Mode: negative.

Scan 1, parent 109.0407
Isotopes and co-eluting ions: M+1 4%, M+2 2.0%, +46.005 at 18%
strong (>30%): 67.030 [C3H3N2- (loss of C2H2O)] 109.041 [C5H5N2O- (precursor)]
medium (5-30%): 65.014 [C3HN2- (loss of C2H4O)] 82.030 [C4H4NO- (loss of HCN)] 103.860 68.014 [C3H2NO- (loss of C2H3N)]
Identity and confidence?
Ion C5H5N2O-, likely [M-H]- of C5H6N2O; structure open. (p = 0.97). Retention time: 8.0 min. Collision energy 40.
Possible structures for C5H6N2O [M-H]- (probability): N-[(Z)-2-cyanoethenyl]acetamide, CC(=O)NC=CC#N, p=0.43; N-(1-cyanoethenyl)acetamide, C=C(C#N)NC(C)=O, p=0.08; none of these, p=0.49

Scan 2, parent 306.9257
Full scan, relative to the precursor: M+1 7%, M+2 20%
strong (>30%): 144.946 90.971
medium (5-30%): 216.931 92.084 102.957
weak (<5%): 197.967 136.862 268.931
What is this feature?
Not annotated. Retention time: 7.3 min. Collision energy 40.

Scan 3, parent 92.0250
strong (>30%): 65.014 [C3HN2- (loss of HCN)]
medium (5-30%): 92.025 [C4H2N3- (precursor)]
weak (<5%): 50.003 64.006
Which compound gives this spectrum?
Ion C4H2N3-, likely [M-H]- of C4H3N3; structure open. (p = 0.97). Retention time: 7.3 min. Collision energy 40.

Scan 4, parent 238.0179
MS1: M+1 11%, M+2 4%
strong (>30%): 79.957
medium (5-30%): 238.018 [C10H8NO4S- (precursor)] 80.965 [HO3S-]
weak (<5%): 95.952 158.061 128.050
Best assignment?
Ion C10H8NO4S-, likely [M-H]- of C10H9NO4S; structure open. (p = 1.00). Retention time: 7.4 min. Collision energy 40.

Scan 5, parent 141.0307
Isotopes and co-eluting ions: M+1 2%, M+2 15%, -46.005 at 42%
strong (>30%): 83.025 [C3H3N2O- (loss of C2H2O2)] 92.085 98.025 [C4H4NO2- (loss of HNCO)] 97.041 [C4H5N2O- (loss of CO2)] 72.993 [C2HO3- (loss of C3H4N2)]
Annotation?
Composition C5H5N2O3-; not identified further. (p = 0.99). Retention time: 7.9 min. Collision energy 40.

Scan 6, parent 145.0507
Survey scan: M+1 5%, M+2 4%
strong (>30%): 101.061 [C5H9O2- (loss of CO2)]
medium (5-30%): 83.050 [C5H7O- (loss of CH2O3)] 145.051 [C6H9O4- (precursor)] 118.041
weak (<5%): 92.084 73.040
Which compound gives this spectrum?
Composition C6H9O4-; not identified further. (p = 1.00). Retention time: 7.5 min. Collision energy 40.

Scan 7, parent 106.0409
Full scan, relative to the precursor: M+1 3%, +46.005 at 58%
strong (>30%): 106.041 [C5H4N3- (precursor)]
medium (5-30%): 65.014 [C3HN2- (loss of C2H3N)] 64.019 [C4H2N- (loss of CH2N2)]
weak (<5%): 65.998 92.083 59.979
Which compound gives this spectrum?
Ion C5H4N3-, likely [M-H]- of C5H5N3; structure open. (p = 0.97). Retention time: 7.6 min. Collision energy 40.
Possible structures for C5H5N3 [M-H]- (probability): 2-(1-aminoethylidene)propanedinitrile, CC(N)=C(C#N)C#N, p=0.06; CC(CC#N)=NC#N (in silico), p=0.05; none of these, p=0.89

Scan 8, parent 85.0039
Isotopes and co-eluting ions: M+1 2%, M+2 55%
strong (>30%): 85.004 [C2HN2O2- (precursor)]
medium (5-30%): 57.993 [CNO2- (loss of HCN)]
weak (<5%): 51.920
What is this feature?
Ion C2HN2O2-, likely [M-H]- of C2H2N2O2; structure open. (p = 0.92). Retention time: 7.6 min. Collision energy 40.

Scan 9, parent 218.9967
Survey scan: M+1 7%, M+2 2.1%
strong (>30%): 124.017 [C6H4O3-•] 139.040 [C7H7O3- (loss of SO3)]
medium (5-30%): 79.957 118.967 92.928 218.997 [C7H7O6S- (precursor)]
weak (<5%): 80.965 [HO3S-] 172.940 146.961 90.971 83.025 92.084 124.999
Which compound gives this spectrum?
Ion C7H7O6S-, likely [M-H]- of C7H8O6S; structure open. (p = 0.99). Retention time: 8.0 min. Collision energy 40.
Possible structures for C7H8O6S [M-H]- (probability): (4-hydroxy-2-methoxyphenyl) hydrogen sulfate, COc1cc(O)ccc1OS(=O)(=O)O, p=0.14; COc1cc(OS(=O)(=O)O)ccc1O (in silico), p=0.07; 2-methylpyrogallol sulfate, COc1c(O)cccc1OS(=O)(=O)O, p=0.06; none of these, p=0.73

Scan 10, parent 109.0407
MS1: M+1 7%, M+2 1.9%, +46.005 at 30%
strong (>30%): 67.029 [C3H3N2- (loss of C2H2O)] 65.014 [C3HN2- (loss of C2H4O)] 109.041 [C5H5N2O- (precursor)]
medium (5-30%): 82.030 [C4H4NO- (loss of HCN)] 79.030 [C4H3N2- (loss of CH2O)] 68.014 [C3H2NO- (loss of C2H3N)] 58.029 68.938
Best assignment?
Ion C5H5N2O-, likely [M-H]- of C5H6N2O; structure open. (p = 0.99). Retention time: 7.9 min. Collision energy 40.
Possible structures for C5H6N2O [M-H]- (probability): N-[(Z)-2-cyanoethenyl]acetamide, CC(=O)NC=CC#N, p=0.48; N-(1-cyanoethenyl)acetamide, C=C(C#N)NC(C)=O, p=0.08; 1-acetylaziridine-2-carbonitrile, CC(=O)N1CC1C#N, p=0.04; 2-(2,5-dihydro-1,2-oxazol-3-yl)acetonitrile, N#CCC1=CCON1, p=0.03; none of these, p=0.37

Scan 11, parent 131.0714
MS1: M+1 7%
strong (>30%): 59.013 [C2H3O2- (loss of C4H8O)] 131.071 [C6H11O3- (precursor)] 85.066 [C5H9O- (loss of CH2O2)]
medium (5-30%): 60.013 87.045 [C4H7O2- (loss of C2H4O)] 120.960 86.024
Best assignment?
Composition C6H11O3-; not identified further. (p = 1.00). Retention time: 7.6 min. Collision energy 40.

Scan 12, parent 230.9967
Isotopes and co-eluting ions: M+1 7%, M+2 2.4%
strong (>30%): 215.973 [C7H4O6S-•] 230.997 [C8H7O6S- (precursor)] 156.955
medium (5-30%): 184.950 140.961 79.957 136.017 [C7H4O3-•] 80.965 [HO3S-] 152.011 92.084 87.008 [C3H3O3-] 91.909
weak (<5%): 88.988 [C2HO4-] 191.820 84.058 67.974 70.980 96.884
What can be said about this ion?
Ion C8H7O6S-, likely [M-H]- of C8H8O6S; structure open. (p = 0.98). Retention time: 7.3 min. Collision energy 40.

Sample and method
Species: Canis lupus familiaris
Acquired on: Thermo Q Exactive Orbitrap
Preparation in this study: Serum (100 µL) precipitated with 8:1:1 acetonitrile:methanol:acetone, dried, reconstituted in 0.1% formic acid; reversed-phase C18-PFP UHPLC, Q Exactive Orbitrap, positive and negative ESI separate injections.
Material: serum
Run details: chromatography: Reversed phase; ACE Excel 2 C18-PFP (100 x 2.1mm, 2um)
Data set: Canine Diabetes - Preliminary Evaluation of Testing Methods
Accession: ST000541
